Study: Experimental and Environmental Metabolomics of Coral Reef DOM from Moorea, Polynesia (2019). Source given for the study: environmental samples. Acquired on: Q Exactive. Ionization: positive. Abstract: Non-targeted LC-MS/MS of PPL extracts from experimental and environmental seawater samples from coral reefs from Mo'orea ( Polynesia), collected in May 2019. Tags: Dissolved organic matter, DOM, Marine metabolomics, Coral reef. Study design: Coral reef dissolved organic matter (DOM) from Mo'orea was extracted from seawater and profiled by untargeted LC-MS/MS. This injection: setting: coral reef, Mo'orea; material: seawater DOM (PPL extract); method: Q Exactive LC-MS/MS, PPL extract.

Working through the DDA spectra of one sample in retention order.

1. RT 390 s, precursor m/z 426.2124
99.044: 24 C5H7O2+ | 285.149: 27 C18H21O3+ (C3H11NO5 lost) | 299.164: 26 C19H23O3+ (C2H9NO5 lost) | 313.144: 33 C19H21O4+ (C2H11NO4 lost) | 313.180: 23 C20H25O3+ (CH7NO5 lost) | 317.175: 21 C19H25O4+ (C2H7NO4 lost) | 327.160: 33 C20H23O4+ (CH9NO4 lost) | 331.154: 34 C19H23O5+ (C2H9NO3 lost) | 345.170: 53 C20H25O5+ (CH7NO3 lost) | 355.154: 21 C21H23O5+ (H9NO3 lost) | 359.149: 28 C20H23O6+ (CH9NO2 lost) | 363.143: 22 C19H23O7+ (C2H9NO lost) | 363.181: 36 C20H27O6+ (CH5NO2 lost) | 373.165: 59 C21H25O6+ (2 H2O + NH3 lost) | 377.161: 30 | 391.137: 23 | 391.176: 100 C21H27O7+ (H2O + NH3 lost) | 409.187: 49 C21H29O8+ (NH3 lost)
Call: Ion C21H32NO8+, likely [M+NH4]+ of C21H28O8; structure open. Confidence 0.95.

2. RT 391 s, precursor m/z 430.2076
85.065: 44 C5H9O+ | 109.065: 33 C7H9O+ | 229.123: 34 C15H17O2+ | 271.133: 36 C17H19O3+ (C3H13NO6 lost) | 289.144: 38 C17H21O4+ (C3H11NO5 lost) | 299.128: 32 C18H19O4+ (C2H13NO5 lost) | 317.139: 53 C18H21O5+ (C2H11NO4 lost) | 331.155: 41 C19H23O5+ (CH9NO4 lost) | 335.150: 57 C18H23O6+ (C2H9NO3 lost) | 345.134: 36 C19H21O6+ (CH11NO3 lost) | 349.165: 63 C19H25O6+ (CH7NO3 lost) | 353.160: 38 C18H25O7+ (C2H7NO2 lost) | 363.144: 61 C19H23O7+ (CH9NO2 lost) | 367.176: 45 C19H27O7+ (CH5NO2 lost) | 377.160: 67 C20H25O7+ (2 H2O + NH3 lost) | 377.198: 35 | 381.155: 47 C19H25O8+ (CH7NO lost) | 395.171: 100 C20H27O8+ (H2O + NH3 lost)
Call: Ion C20H32NO9+, likely [M+NH4]+ of C20H28O9; structure open. Confidence 0.97.

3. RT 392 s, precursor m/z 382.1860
97.065: 24 C6H9O+ | 115.075: 82 C6H11O2+ | 117.091: 33 C6H13O2+ | 127.075: 33 C7H11O2+ | 241.123: 21 C16H17O2+ (C3H11NO5 lost) | 273.149: 24 C17H21O3+ (C2H7NO4 lost) | 283.170: 22 | 287.128: 25 C17H19O4+ (C2H9NO3 lost) | 301.144: 50 C18H21O4+ (CH7NO3 lost) | 301.180: 31 | 319.155: 54 C18H23O5+ (CH5NO2 lost) | 329.139: 58 C19H21O5+ (2 H2O + NH3 lost) | 329.176: 53 | 347.149: 100 C19H23O6+ (H2O + NH3 lost) | 347.187: 66 | 365.160: 89 C19H25O7+ (NH3 lost) | 365.198: 36 | 382.187: 25 C19H28NO7+ (precursor)
Call: Ion C19H28NO7+, likely [M+NH4]+ of C19H24O7; structure open. Confidence 0.94.

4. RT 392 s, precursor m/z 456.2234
99.044: 74 C5H7O2+ | 297.149: 38 C19H21O3+ (C3H13NO6 lost) | 315.159: 37 C19H23O4+ (C3H11NO5 lost) | 329.139: 32 C19H21O5+ (C3H13NO4 lost) | 329.175: 33 C20H25O4+ (C2H9NO5 lost) | 343.154: 55 C20H23O5+ (C2H11NO4 lost) | 357.170: 48 C21H25O5+ (CH9NO4 lost) | 361.165: 47 C20H25O6+ (C2H9NO3 lost) | 375.142: 31 | 375.181: 77 C21H27O6+ (CH7NO3 lost) | 385.164: 32 C22H25O6+ (H9NO3 lost) | 389.160: 45 C21H25O7+ (CH9NO2 lost) | 393.192: 42 C21H29O7+ (CH5NO2 lost) | 403.175: 71 C22H27O7+ (2 H2O + NH3 lost) | 407.171: 34 C21H27O8+ (CH7NO lost) | 421.144: 32 | 421.186: 100 C22H29O8+ (H2O + NH3 lost) | 439.205: 38
Call: Ion C22H34NO9+, likely [M+NH4]+ of C22H30O9; structure open. Confidence 0.99.

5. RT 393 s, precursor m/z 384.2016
117.091: 24 C6H13O2+ | 243.138: 28 C16H19O2+ (C3H11NO5 lost) | 257.153: 25 C17H21O2+ (C2H9NO5 lost) | 271.132: 31 C17H19O3+ (C2H11NO4 lost) | 285.148: 32 C18H21O3+ (CH9NO4 lost) | 289.143: 34 C17H21O4+ (C2H9NO3 lost) | 303.159: 58 C18H23O4+ (CH7NO3 lost) | 307.153: 25 C17H23O5+ (C2H7NO2 lost) | 317.138: 25 C18H21O5+ (CH9NO2 lost) | 321.133: 23 C17H21O6+ (C2H9NO lost) | 321.169: 41 C18H25O5+ (CH5NO2 lost) | 331.153: 55 C19H23O5+ (2 H2O + NH3 lost) | 331.190: 26 | 335.149: 28 C18H23O6+ (CH7NO lost) | 349.127: 29 | 349.164: 100 C19H25O6+ (H2O + NH3 lost) | 367.137: 26 | 367.175: 60 C19H27O7+ (NH3 lost)
Call: Ion C19H30NO7+, likely [M+NH4]+ of C19H26O7; structure open. Confidence 0.98.

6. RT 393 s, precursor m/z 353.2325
95.086: 60 C7H11+ | 107.086: 67 C8H11+ | 109.101: 61 C8H13+ | 119.086: 65 C9H11+ | 127.112: 61 C8H15O+ | 133.101: 66 C10H13+ | 145.101: 86 C11H13+ | 157.101: 60 C12H13+ (C8H20O5 lost) | 159.117: 67 C12H15+ (C8H18O5 lost) | 173.133: 46 C13H17+ (C7H16O5 lost) | 185.133: 95 C14H17+ (C6H16O5 lost) | 187.148: 54 C14H19+ (C6H14O5 lost) | 191.107: 46 C12H15O2+ (C8H18O3 lost) | 243.138: 45 | 257.154: 46 C17H21O2+ (C3H12O3 lost) | 271.206: 45 C19H27O+ (CH6O4 lost) | 299.200: 100 C20H27O2+ (3 H2O lost) | 317.211: 67 C20H29O3+ (2 H2O lost)
Call: The ion is C20H33O5+. Confidence 1.00.

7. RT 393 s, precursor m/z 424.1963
297.149: 31 C19H21O3+ (C2H9NO5 lost) | 301.144: 24 C18H21O4+ (C3H9NO4 lost) | 311.128: 27 C19H19O4+ (C2H11NO4 lost) | 311.165: 24 C20H23O3+ (CH7NO5 lost) | 315.160: 31 C19H23O4+ (C2H7NO4 lost) | 325.144: 29 C20H21O4+ (CH9NO4 lost) | 325.181: 27 | 329.139: 34 C19H21O5+ (C2H9NO3 lost) | 343.154: 57 C20H23O5+ (CH7NO3 lost) | 343.191: 36 | 347.150: 24 C19H23O6+ (C2H7NO2 lost) | 361.165: 54 C20H25O6+ (CH5NO2 lost) | 371.148: 48 C21H23O6+ (2 H2O + NH3 lost) | 371.187: 47 | 375.144: 25 C20H23O7+ (CH7NO lost) | 389.160: 100 C21H25O7+ (H2O + NH3 lost) | 389.198: 48 | 407.170: 88 C21H27O8+ (NH3 lost)
Call: Ion C21H30NO8+, likely [M+NH4]+ of C21H26O8; structure open. Confidence 0.94.

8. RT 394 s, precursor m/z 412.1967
243.138: 22 C16H19O2+ (C4H11NO6 lost) | 271.133: 26 C17H19O3+ (C3H11NO5 lost) | 285.149: 29 C18H21O3+ (C2H9NO5 lost) | 299.128: 30 C18H19O4+ (C2H11NO4 lost) | 303.159: 26 C18H23O4+ (C2H7NO4 lost) | 313.144: 30 C19H21O4+ (CH9NO4 lost) | 313.180: 20 | 317.139: 36 C18H21O5+ (C2H9NO3 lost) | 331.154: 62 C19H23O5+ (CH7NO3 lost) | 335.149: 23 C18H23O6+ (C2H7NO2 lost) | 345.133: 27 C19H21O6+ (CH9NO2 lost) | 349.165: 46 C19H25O6+ (CH5NO2 lost) | 359.149: 52 C20H23O6+ (2 H2O + NH3 lost) | 359.187: 36 | 363.144: 31 C19H23O7+ (CH7NO lost) | 377.160: 100 C20H25O7+ (H2O + NH3 lost) | 377.198: 34 | 395.171: 65 C20H27O8+ (NH3 lost)
Call: Ion C20H30NO8+, likely [M+NH4]+ of C20H26O8; structure open. Confidence 0.97.

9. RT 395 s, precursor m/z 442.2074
297.186: 53 C20H25O2+ (CH7NO7 lost) | 301.144: 41 C18H21O4+ (C3H11NO5 lost) | 315.159: 34 C19H23O4+ (C2H9NO5 lost) | 315.196: 43 C20H27O3+ (CH5NO6 lost) | 329.139: 48 C19H21O5+ (C2H11NO4 lost) | 343.154: 42 C20H23O5+ (CH9NO4 lost) | 343.191: 34 | 347.150: 56 C19H23O6+ (C2H9NO3 lost) | 361.165: 61 C20H25O6+ (CH7NO3 lost) | 365.160: 37 C19H25O7+ (C2H7NO2 lost) | 375.144: 46 C20H23O7+ (CH9NO2 lost) | 379.176: 49 C20H27O7+ (CH5NO2 lost) | 389.160: 60 C21H25O7+ (2 H2O + NH3 lost) | 389.198: 44 | 393.154: 47 C20H25O8+ (CH7NO lost) | 407.170: 100 C21H27O8+ (H2O + NH3 lost) | 407.209: 35 | 425.181: 49 C21H29O9+ (NH3 lost)
Call: Ion C21H32NO9+, likely [M+NH4]+ of C21H28O9; structure open. Confidence 0.96.

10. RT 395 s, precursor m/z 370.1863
145.101: 21 C11H13+ | 229.123: 26 C15H17O2+ (C3H11NO5 lost) | 243.138: 31 C16H19O2+ (C2H9NO5 lost) | 257.117: 22 C16H17O3+ (C2H11NO4 lost) | 261.149: 25 C16H21O3+ (C2H7NO4 lost) | 271.133: 22 C17H19O3+ (CH9NO4 lost) | 271.170: 22 | 275.128: 29 C16H19O4+ (C2H9NO3 lost) | 289.144: 53 C17H21O4+ (CH7NO3 lost) | 293.139: 25 C16H21O5+ (C2H7NO2 lost) | 307.154: 46 C17H23O5+ (CH5NO2 lost) | 317.138: 47 C18H21O5+ (2 H2O + NH3 lost) | 317.175: 41 | 317.212: 22 | 321.134: 26 C17H21O6+ (CH7NO lost) | 335.149: 100 C18H23O6+ (H2O + NH3 lost) | 335.186: 49 | 353.160: 64 C18H25O7+ (NH3 lost)
Call: Ion C18H28NO7+, likely [M+NH4]+ of C18H24O7; structure open. Confidence 0.98.

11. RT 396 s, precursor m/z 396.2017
255.138: 19 C17H19O2+ (C3H11NO5 lost) | 269.154: 20 C18H21O2+ (C2H9NO5 lost) | 273.149: 18 C17H21O3+ (C3H9NO4 lost) | 283.133: 20 C18H19O3+ (C2H11NO4 lost) | 287.165: 19 C18H23O3+ (C2H7NO4 lost) | 297.149: 25 C19H21O3+ (CH9NO4 lost) | 301.144: 30 C18H21O4+ (C2H9NO3 lost) | 315.160: 56 C19H23O4+ (CH7NO3 lost) | 319.155: 22 C18H23O5+ (C2H7NO2 lost) | 329.139: 17 C19H21O5+ (CH9NO2 lost) | 333.170: 45 C19H25O5+ (CH5NO2 lost) | 343.154: 52 C20H23O5+ (2 H2O + NH3 lost) | 347.150: 18 C19H23O6+ (CH7NO lost) | 361.127: 22 | 361.165: 100 C20H25O6+ (H2O + NH3 lost) | 379.137: 21 | 379.176: 75 C20H27O7+ (NH3 lost) | 396.204: 18 C20H30NO7+ (precursor)
Call: Ion C20H30NO7+, likely [M+NH4]+ of C20H26O7; structure open. Confidence 0.99.

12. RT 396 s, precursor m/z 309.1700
105.070: 9 C8H9+ | 119.086: 8 C9H11+ (C8H14O5 lost) | 131.086: 7 C10H11+ (C7H14O5 lost) | 143.086: 8 C11H11+ (C6H14O5 lost) | 145.101: 14 C11H13+ (C6H12O5 lost) | 157.101: 8 C12H13+ (C5H12O5 lost) | 159.117: 7 C12H15+ (C5H10O5 lost) | 169.101: 7 | 173.096: 7 C12H13O+ (C5H12O4 lost) | 189.091: 8 C12H13O2+ (C5H12O3 lost) | 199.148: 8 | 209.133: 8 | 227.143: 15 C16H19O+ (CH6O4 lost) | 231.138: 8 C15H19O2+ (C2H6O3 lost) | 245.154: 69 C16H21O2+ (CH2O2 + H2O lost) | 255.138: 28 C17H19O2+ (3 H2O lost) | 273.149: 100 C17H21O3+ (2 H2O lost) | 291.159: 9 C17H23O4+ (H2O lost)
Call: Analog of 5,8-Dihydroxy-3,5,8-trimethyl-4a,5,6,7,7a,8,9,9a-octahydroazuleno[6,5-b]furan-2(4H)-one (CC1=C2CC3C(CCC3(C)O)C(C)(O)CC2OC1=O); mass difference +42.0106, +C2H2O. Likely C17H24O5, observed as [M+H]+. Treat the relationship as a lead only.

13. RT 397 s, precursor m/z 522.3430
81.034: 3 C5H5O+ | 81.070: 4 C6H9+ | 93.070: 6 C7H9+ | 95.049: 3 C6H7O+ | 95.086: 3 | 105.070: 3 | 107.086: 3 C8H11+ | 109.065: 4 C7H9O+ | 110.097: 70 C7H12N+ | 119.086: 3 | 135.081: 3 C9H11O+ | 430.333: 4 C27H44NO3+ (C2H4O4 lost) | 448.343: 10 C27H46NO4+ (C2H2O3 lost) | 486.323: 13 C29H44NO5+ (2 H2O lost) | 487.188: 4 | 504.333: 46 C29H46NO6+ (H2O lost) | 505.207: 3 | 522.344: 100 C29H48NO7+ (precursor)
Call: The ion is C29H48NO7+. Confidence 1.00.

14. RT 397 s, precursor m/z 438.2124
107.086: 19 C8H11+ | 119.086: 21 C9H11+ | 161.096: 19 C11H13O+ | 189.091: 22 C12H13O2+ | 297.149: 27 C19H21O3+ (C3H11NO5 lost) | 311.164: 25 C20H23O3+ (C2H9NO5 lost) | 325.144: 25 C20H21O4+ (C2H11NO4 lost) | 329.176: 24 C20H25O4+ (C2H7NO4 lost) | 339.159: 34 C21H23O4+ (CH9NO4 lost) | 343.155: 31 C20H23O5+ (C2H9NO3 lost) | 357.170: 56 C21H25O5+ (CH7NO3 lost) | 361.165: 22 C20H25O6+ (C2H7NO2 lost) | 375.181: 40 C21H27O6+ (CH5NO2 lost) | 385.165: 51 C22H25O6+ (2 H2O + NH3 lost) | 385.204: 27 | 403.176: 100 C22H27O7+ (H2O + NH3 lost) | 403.215: 21 | 421.189: 68
Call: Ion C22H32NO8+, likely [M+NH4]+ of C22H28O8; structure open. Confidence 0.98.

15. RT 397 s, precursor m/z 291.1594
94.065: 14 | 105.070: 16 C8H9+ (C9H14O4 lost) | 119.086: 14 C9H11+ (C8H12O4 lost) | 122.060: 72 | 131.086: 13 C10H11+ (C7H12O4 lost) | 138.091: 91 | 143.086: 13 C11H11+ (C6H12O4 lost) | 145.101: 21 C11H13+ (C6H10O4 lost) | 157.101: 17 C12H13+ (C5H10O4 lost) | 171.117: 13 C13H15+ (C4H8O4 lost) | 185.133: 11 C14H17+ (C3H6O4 lost) | 199.148: 12 C15H19+ (C2H4O4 lost) | 227.143: 20 C16H19O+ (CH2O2 + H2O lost) | 231.138: 15 C15H19O2+ (C2H4O2 lost) | 245.154: 78 C16H21O2+ (CH2O2 lost) | 255.138: 33 C17H19O2+ (2 H2O lost) | 273.149: 100 C17H21O3+ (H2O lost) | 291.160: 24 C17H23O4+ (precursor)
Call: The ion is C17H23O4+. Possibly formed in the source. Confidence 1.00.

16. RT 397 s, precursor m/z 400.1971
204.175: 36 C14H22N+ (C5H8O8 lost) | 245.117: 24 | 259.133: 31 C16H19O3+ (C3H11NO5 lost) | 273.148: 29 C17H21O3+ (C2H9NO5 lost) | 287.128: 42 C17H19O4+ (C2H11NO4 lost) | 301.143: 32 C18H21O4+ (CH9NO4 lost) | 305.138: 45 C17H21O5+ (C2H9NO3 lost) | 315.122: 24 C18H19O5+ (CH11NO3 lost) | 319.154: 56 C18H23O5+ (CH7NO3 lost) | 323.149: 29 C17H23O6+ (C2H7NO2 lost) | 333.133: 39 C18H21O6+ (CH9NO2 lost) | 337.164: 41 C18H25O6+ (CH5NO2 lost) | 347.148: 48 C19H23O6+ (2 H2O + NH3 lost) | 347.186: 39 | 351.144: 40 C18H23O7+ (CH7NO lost) | 365.159: 100 C19H25O7+ (H2O + NH3 lost) | 365.197: 32 | 383.170: 48 C19H27O8+ (NH3 lost)
Call: The ion is C19H30NO8+. Confidence 1.00.

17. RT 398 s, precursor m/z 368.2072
171.117: 18 C13H15+ (C6H15NO6 lost) | 227.143: 20 C16H19O+ (C3H11NO5 lost) | 245.154: 23 C16H21O2+ (C3H9NO4 lost) | 259.169: 19 C17H23O2+ (C2H7NO4 lost) | 269.154: 27 C18H21O2+ (CH9NO4 lost) | 273.149: 23 C17H21O3+ (C2H9NO3 lost) | 287.128: 23 C17H19O4+ (C2H11NO2 lost) | 287.164: 51 C18H23O3+ (CH7NO3 lost) | 305.139: 35 C17H21O5+ (C2H9NO lost) | 305.175: 41 C18H25O4+ (CH5NO2 lost) | 315.159: 54 C19H23O4+ (2 H2O + NH3 lost) | 315.196: 28 | 333.133: 47 | 333.170: 100 C19H25O5+ (H2O + NH3 lost) | 333.206: 25 | 351.144: 56 | 351.181: 79 C19H27O6+ (NH3 lost) | 368.209: 21 C19H30NO6+ (precursor)
Call: Ion C19H30NO6+, likely [M+NH4]+ of C19H26O6; structure open. Confidence 0.99.

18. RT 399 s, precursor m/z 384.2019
243.138: 29 C16H19O2+ (C3H11NO5 lost) | 257.154: 27 C17H21O2+ (C2H9NO5 lost) | 271.133: 31 C17H19O3+ (C2H11NO4 lost) | 285.149: 35 C18H21O3+ (CH9NO4 lost) | 289.144: 40 C17H21O4+ (C2H9NO3 lost) | 303.159: 58 C18H23O4+ (CH7NO3 lost) | 307.154: 30 C17H23O5+ (C2H7NO2 lost) | 317.139: 29 C18H21O5+ (CH9NO2 lost) | 321.133: 23 C17H21O6+ (C2H9NO lost) | 321.170: 52 C18H25O5+ (CH5NO2 lost) | 331.154: 65 C19H23O5+ (2 H2O + NH3 lost) | 331.191: 30 | 335.149: 32 C18H23O6+ (CH7NO lost) | 349.128: 27 | 349.165: 100 C19H25O6+ (H2O + NH3 lost) | 349.202: 25 | 367.138: 25 | 367.176: 70 C19H27O7+ (NH3 lost)
Call: Ion C19H30NO7+, likely [M+NH4]+ of C19H26O7; structure open. Confidence 0.98.

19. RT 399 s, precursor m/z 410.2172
119.086: 27 C9H11+ | 145.101: 28 C11H13+ | 157.101: 29 C12H13+ | 183.117: 28 C14H15+ | 209.133: 27 C16H17+ | 269.154: 28 C18H21O2+ (C3H11NO5 lost) | 297.185: 34 C20H25O2+ (CH7NO5 lost) | 311.165: 32 C20H23O3+ (CH9NO4 lost) | 315.159: 41 C19H23O4+ (C2H9NO3 lost) | 329.138: 39 C19H21O5+ (C2H11NO2 lost) | 329.175: 58 C20H25O4+ (CH7NO3 lost) | 347.149: 40 C19H23O6+ (C2H9NO lost) | 347.186: 37 C20H27O5+ (CH5NO2 lost) | 357.170: 64 C21H25O5+ (2 H2O + NH3 lost) | 375.143: 69 | 375.181: 100 C21H27O6+ (H2O + NH3 lost) | 393.153: 67 | 393.193: 66 C21H29O7+ (NH3 lost)
Call: Ion C21H32NO7+, likely [M+NH4]+ of C21H28O7; structure open. Confidence 0.92.

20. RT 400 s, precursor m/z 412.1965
271.133: 28 C17H19O3+ (C3H11NO5 lost) | 285.149: 30 C18H21O3+ (C2H9NO5 lost) | 289.144: 23 C17H21O4+ (C3H9NO4 lost) | 299.128: 31 C18H19O4+ (C2H11NO4 lost) | 303.159: 26 C18H23O4+ (C2H7NO4 lost) | 313.144: 29 C19H21O4+ (CH9NO4 lost) | 317.139: 44 C18H21O5+ (C2H9NO3 lost) | 331.154: 54 C19H23O5+ (CH7NO3 lost) | 331.191: 26 | 335.149: 32 C18H23O6+ (C2H7NO2 lost) | 345.134: 30 C19H21O6+ (CH9NO2 lost) | 349.165: 47 C19H25O6+ (CH5NO2 lost) | 359.149: 48 C20H23O6+ (2 H2O + NH3 lost) | 359.187: 41 | 363.144: 32 C19H23O7+ (CH7NO lost) | 377.160: 100 C20H25O7+ (H2O + NH3 lost) | 377.198: 42 | 395.170: 61 C20H27O8+ (NH3 lost)
Call: Ion C20H30NO8+, likely [M+NH4]+ of C20H26O8; structure open. Confidence 0.96.

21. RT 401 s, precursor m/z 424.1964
99.044: 32 C5H7O2+ | 283.133: 27 C18H19O3+ (C3H11NO5 lost) | 297.149: 25 C19H21O3+ (C2H9NO5 lost) | 301.144: 25 C18H21O4+ (C3H9NO4 lost) | 311.128: 23 C19H19O4+ (C2H11NO4 lost) | 315.160: 29 C19H23O4+ (C2H7NO4 lost) | 325.181: 26 | 329.139: 32 C19H21O5+ (C2H9NO3 lost) | 343.154: 52 C20H23O5+ (CH7NO3 lost) | 343.191: 35 | 347.149: 23 C19H23O6+ (C2H7NO2 lost) | 361.165: 51 C20H25O6+ (CH5NO2 lost) | 371.148: 42 C21H23O6+ (2 H2O + NH3 lost) | 371.187: 48 | 375.143: 26 | 389.159: 100 C21H25O7+ (H2O + NH3 lost) | 389.198: 54 | 407.170: 82 C21H27O8+ (NH3 lost)
Call: Ion C21H30NO8+, likely [M+NH4]+ of C21H26O8; structure open. Confidence 0.96.

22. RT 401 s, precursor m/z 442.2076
101.060: 48 C5H9O2+ | 301.144: 38 C18H21O4+ (C3H11NO5 lost) | 315.159: 33 C19H23O4+ (C2H9NO5 lost) | 329.139: 49 C19H21O5+ (C2H11NO4 lost) | 343.154: 37 C20H23O5+ (CH9NO4 lost) | 343.191: 34 | 347.149: 54 C19H23O6+ (C2H9NO3 lost) | 361.165: 57 C20H25O6+ (CH7NO3 lost) | 365.160: 33 C19H25O7+ (C2H7NO2 lost) | 371.186: 33 | 375.144: 41 C20H23O7+ (CH9NO2 lost) | 379.176: 47 C20H27O7+ (CH5NO2 lost) | 389.159: 55 C21H25O7+ (2 H2O + NH3 lost) | 389.197: 56 | 393.155: 43 C20H25O8+ (CH7NO lost) | 407.170: 100 C21H27O8+ (H2O + NH3 lost) | 407.209: 41 | 425.179: 49
Call: Ion C21H32NO9+, likely [M+NH4]+ of C21H28O9; structure open. Confidence 0.96.

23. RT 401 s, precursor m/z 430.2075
107.086: 37 C8H11+ | 109.065: 37 C7H9O+ | 119.086: 35 C9H11+ | 145.102: 36 C11H13+ | 229.124: 38 | 257.118: 35 | 289.144: 39 C17H21O4+ (C3H11NO5 lost) | 317.139: 62 C18H21O5+ (C2H11NO4 lost) | 331.154: 36 C19H23O5+ (CH9NO4 lost) | 335.149: 66 C18H23O6+ (C2H9NO3 lost) | 345.133: 35 C19H21O6+ (CH11NO3 lost) | 349.165: 59 C19H25O6+ (CH7NO3 lost) | 363.144: 64 C19H23O7+ (CH9NO2 lost) | 367.176: 50 C19H27O7+ (CH5NO2 lost) | 377.159: 72 C20H25O7+ (2 H2O + NH3 lost) | 377.198: 36 | 381.154: 58 C19H25O8+ (CH7NO lost) | 395.170: 100 C20H27O8+ (H2O + NH3 lost)
Call: Ion C20H32NO9+, likely [M+NH4]+ of C20H28O9; structure open. Confidence 0.96.

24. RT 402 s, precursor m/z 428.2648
109.101: 26 C8H13+ | 127.112: 74 C8H15O+ | 131.086: 27 C10H11+ | 143.086: 33 C11H11+ | 145.101: 48 C11H13+ | 157.101: 32 C12H13+ | 175.076: 33 C11H11O2+ | 183.117: 36 C14H15+ | 185.133: 25 C14H17+ | 189.091: 50 C12H13O2+ | 197.133: 27 C15H17+ | 199.148: 30 C15H19+ | 227.143: 38 C16H19O+ | 229.123: 45 C15H17O2+ (C7H21NO5 lost) | 269.190: 40 C19H25O+ (C3H13NO6 lost) | 287.200: 34 C19H27O2+ (C3H11NO5 lost) | 297.185: 100 C20H25O2+ (C2H13NO5 lost) | 315.196: 97 C20H27O3+ (C2H11NO4 lost)
Call: Ion C22H38NO7+, likely [M+NH4]+ of C22H34O7; structure open. Confidence 0.96.

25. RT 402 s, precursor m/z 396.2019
255.138: 23 C17H19O2+ (C3H11NO5 lost) | 269.154: 21 C18H21O2+ (C2H9NO5 lost) | 283.133: 21 C18H19O3+ (C2H11NO4 lost) | 287.165: 18 C18H23O3+ (C2H7NO4 lost) | 297.149: 26 C19H21O3+ (CH9NO4 lost) | 301.144: 31 C18H21O4+ (C2H9NO3 lost) | 315.160: 50 C19H23O4+ (CH7NO3 lost) | 319.155: 20 C18H23O5+ (C2H7NO2 lost) | 329.139: 20 C19H21O5+ (CH9NO2 lost) | 333.133: 20 C18H21O6+ (C2H9NO lost) | 333.170: 43 C19H25O5+ (CH5NO2 lost) | 343.155: 46 C20H23O5+ (2 H2O + NH3 lost) | 343.192: 18 | 347.150: 31 C19H23O6+ (CH7NO lost) | 361.165: 100 C20H25O6+ (H2O + NH3 lost) | 379.137: 19 | 379.176: 77 C20H27O7+ (NH3 lost) | 396.203: 22 C20H30NO7+ (precursor)
Call: Ion C20H30NO7+, likely [M+NH4]+ of C20H26O7; structure open. Confidence 0.98.

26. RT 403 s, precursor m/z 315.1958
93.070: 25 C7H9+ | 95.086: 25 C7H11+ | 105.070: 30 C8H9+ | 107.086: 30 C8H11+ | 109.101: 32 C8H13+ | 119.086: 31 C9H11+ (C11H16O3 lost) | 131.086: 33 C10H11+ (C10H16O3 lost) | 133.101: 27 C10H13+ (C10H14O3 lost) | 143.086: 31 C11H11+ (C9H16O3 lost) | 145.101: 39 C11H13+ (C9H14O3 lost) | 157.101: 31 C12H13+ (C8H14O3 lost) | 159.117: 25 C12H15+ (C8H12O3 lost) | 177.091: 27 C11H13O2+ (C9H14O lost) | 183.117: 41 C14H15+ (C6H12O3 lost) | 213.128: 27 C15H17O+ (C5H10O2 lost) | 229.123: 38 C15H17O2+ (C5H10O lost) | 297.185: 58 C20H25O2+ (H2O lost) | 315.198: 100 C20H27O3+ (precursor)
Call: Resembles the [M+H-2H2O]+ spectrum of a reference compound (COC(=O)C1=CC(O)C23OC1CC2(C)CCC(C(C)C)O3, m/z 261.1485); the precursor differs by +C4H6. That gives C20H27O3+. The scaffold is a hypothesis. May be an in-source fragment of 24.

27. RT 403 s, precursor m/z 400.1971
217.123: 33 C14H17O2+ (C5H13NO6 lost) | 259.134: 39 C16H19O3+ (C3H11NO5 lost) | 273.150: 33 C17H21O3+ (C2H9NO5 lost) | 287.129: 46 | 297.186: 37 | 301.145: 35 C18H21O4+ (CH9NO4 lost) | 305.140: 45 C17H21O5+ (C2H9NO3 lost) | 315.197: 70 | 319.155: 61 C18H23O5+ (CH7NO3 lost) | 333.135: 46 C18H21O6+ (CH9NO2 lost) | 333.208: 65 | 337.166: 48 | 347.150: 49 C19H23O6+ (2 H2O + NH3 lost) | 347.187: 49 | 351.145: 52 C18H23O7+ (CH7NO lost) | 365.161: 100 C19H25O7+ (H2O + NH3 lost) | 365.198: 43 | 383.172: 48 C19H27O8+ (NH3 lost)
Call: Ion C19H30NO8+, likely [M+NH4]+ of C19H26O8; structure open. Confidence 0.94.

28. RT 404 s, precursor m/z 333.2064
109.101: 42 C8H13+ | 131.086: 38 C10H11+ | 143.086: 41 C11H11+ (C9H18O4 lost) | 145.101: 42 C11H13+ (C9H16O4 lost) | 157.101: 42 C12H13+ (C8H16O4 lost) | 171.117: 38 C13H15+ (C7H14O4 lost) | 183.117: 73 C14H15+ (C6H14O4 lost) | 195.117: 35 | 197.133: 36 C15H17+ (C5H12O4 lost) | 199.112: 35 C14H15O+ (C6H14O3 lost) | 201.128: 36 C14H17O+ (C6H12O3 lost) | 213.128: 50 C15H17O+ (C5H12O3 lost) | 227.143: 48 C16H19O+ (C4H10O3 lost) | 287.165: 34 C18H23O3+ (C2H6O lost) | 297.185: 66 C20H25O2+ (2 H2O lost) | 315.160: 58 | 315.196: 100 C20H27O3+ (H2O lost) | 333.208: 72 C20H29O4+ (precursor)
Call: The ion is C20H29O4+. Confidence 1.00.

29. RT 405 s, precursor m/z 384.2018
229.123: 25 | 243.138: 34 C16H19O2+ (C3H11NO5 lost) | 257.153: 23 C17H21O2+ (C2H9NO5 lost) | 271.133: 31 C17H19O3+ (C2H11NO4 lost) | 285.148: 31 C18H21O3+ (CH9NO4 lost) | 289.143: 36 C17H21O4+ (C2H9NO3 lost) | 303.159: 58 C18H23O4+ (CH7NO3 lost) | 307.154: 28 C17H23O5+ (C2H7NO2 lost) | 317.138: 26 C18H21O5+ (CH9NO2 lost) | 321.169: 44 C18H25O5+ (CH5NO2 lost) | 331.153: 55 C19H23O5+ (2 H2O + NH3 lost) | 331.190: 35 | 335.149: 30 C18H23O6+ (CH7NO lost) | 349.127: 24 | 349.164: 100 C19H25O6+ (H2O + NH3 lost) | 349.201: 30 | 367.137: 23 | 367.175: 63 C19H27O7+ (NH3 lost)
Call: Ion C19H30NO7+, likely [M+NH4]+ of C19H26O7; structure open. Confidence 0.98.
